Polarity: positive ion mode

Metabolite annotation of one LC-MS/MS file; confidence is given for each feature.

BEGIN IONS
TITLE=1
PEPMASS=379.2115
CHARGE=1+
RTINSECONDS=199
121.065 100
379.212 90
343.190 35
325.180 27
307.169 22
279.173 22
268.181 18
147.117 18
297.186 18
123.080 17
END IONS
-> Likely formula C21H30O6 ([M+H]+, ion C21H31O6+).
Candidates for C21H30O6 [M+H]+, with the chance of each: CC12CCC(=O)C=C1CCC1C2C(O)CC2(C)C1CCC2(O)C(=O)C(O)O 0.14 | 18-hydroxycortisol, CC12CCC(=O)C=C1CCC1C2C(O)CC2(CO)C1CCC2(O)C(=O)CO 0.08 | CC12CCC(=O)C=C1CC(O)C1C2C(O)CC2(C)C1CCC2(O)C(=O)CO 0.05 | CC12CCC(=O)C=C1CCC1C2C(O)CC23COC(O)(CO)C2(O)CCC13 0.05 | CC12CCC(=O)C=C1CCC1C2C(O)CC2(C)C(O)(C(=O)CO)CCC12O 0.04 | other 0.64
Peak formulas, by exact mass: m/z 379.212 C21H31O6+ (precursor) | m/z 343.190 C21H27O4+ (2 H2O lost) | m/z 325.180 C21H25O3+ (3 H2O lost) | m/z 307.169 C21H23O2+ (H8O4 lost) | m/z 297.186 C20H25O2+ (CH6O4 lost) | m/z 279.173 C20H23O+ (CH8O5 lost) | m/z 268.181 C19H24O+• | m/z 147.117 C11H15+ | m/z 123.080 C8H11O+ | m/z 121.065 C8H9O+

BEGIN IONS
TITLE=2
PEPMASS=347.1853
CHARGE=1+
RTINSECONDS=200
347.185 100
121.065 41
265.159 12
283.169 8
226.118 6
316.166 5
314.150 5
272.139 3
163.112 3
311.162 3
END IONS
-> The ion is C20H27O5+.
Peak formulas, by exact mass: m/z 347.185 C20H27O5+ (precursor) | m/z 316.166 C19H24O4+• | m/z 283.169 C19H23O2+ (CH2O2 + H2O lost) | m/z 265.159 C19H21O+ (CH6O4 lost) | m/z 163.112 C11H15O+ (C9H12O4 lost) | m/z 121.065 C8H9O+

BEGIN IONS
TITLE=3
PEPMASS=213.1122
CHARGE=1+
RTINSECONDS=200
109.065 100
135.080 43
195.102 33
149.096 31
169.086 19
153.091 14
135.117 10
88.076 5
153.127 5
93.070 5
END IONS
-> The ion is C11H17O4+.
Peak formulas, by exact mass: m/z 195.102 C11H15O3+ (H2O lost) | m/z 169.086 C9H13O3+ (C2H4O lost) | m/z 153.091 C9H13O2+ (C2H4O2 lost) | m/z 149.096 C10H13O+ (CH2O2 + H2O lost) | m/z 135.117 C10H15+ (CH2O4 lost) | m/z 135.080 C9H11O+ (C2H6O3 lost) | m/z 109.065 C7H9O+ (C4H8O3 lost) | m/z 93.070 C7H9+ (C4H8O4 lost)

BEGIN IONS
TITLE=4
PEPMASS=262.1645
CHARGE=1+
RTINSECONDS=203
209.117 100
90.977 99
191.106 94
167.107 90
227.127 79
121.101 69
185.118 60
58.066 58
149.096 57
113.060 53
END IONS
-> The ion is C12H24NO5+.
Peak formulas, by exact mass: m/z 227.127 C12H19O4+ (H2O + NH3 lost) | m/z 209.117 C12H17O3+ (2 H2O + NH3 lost) | m/z 191.106 C12H15O2+ (H9NO3 lost) | m/z 185.118 C10H17O3+ (C2H7NO2 lost) | m/z 167.107 C10H15O2+ (C2H9NO3 lost) | m/z 149.096 C10H13O+ (C2H11NO4 lost) | m/z 121.101 C9H13+ (C3H11NO5 lost) | m/z 113.060 C6H9O2+ (C6H15NO3 lost)

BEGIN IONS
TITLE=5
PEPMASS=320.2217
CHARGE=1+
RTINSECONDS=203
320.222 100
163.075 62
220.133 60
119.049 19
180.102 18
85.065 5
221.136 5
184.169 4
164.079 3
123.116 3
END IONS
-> Likely formula C19H29NO3 ([M+H]+, ion C19H30NO3+).
Candidates for C19H29NO3 [M+H]+, with the chance of each: Cc1ccc(C(=O)OCCN2C(C)(C)CC(O)CC2(C)C)cc1 (in silico) 0.15 | other 0.85
Peak formulas, by exact mass: m/z 320.222 C19H30NO3+ (precursor) | m/z 220.133 C13H18NO2+ (C6H12O lost) | m/z 184.169 C11H22NO+ (C8H8O2 lost) | m/z 180.102 C10H14NO2+ (C9H16O lost) | m/z 163.075 C10H11O2+ (C9H19NO lost) | m/z 123.116 C9H15+ (C10H15NO3 lost) | m/z 119.049 C8H7O+ | m/z 85.065 C5H9O+
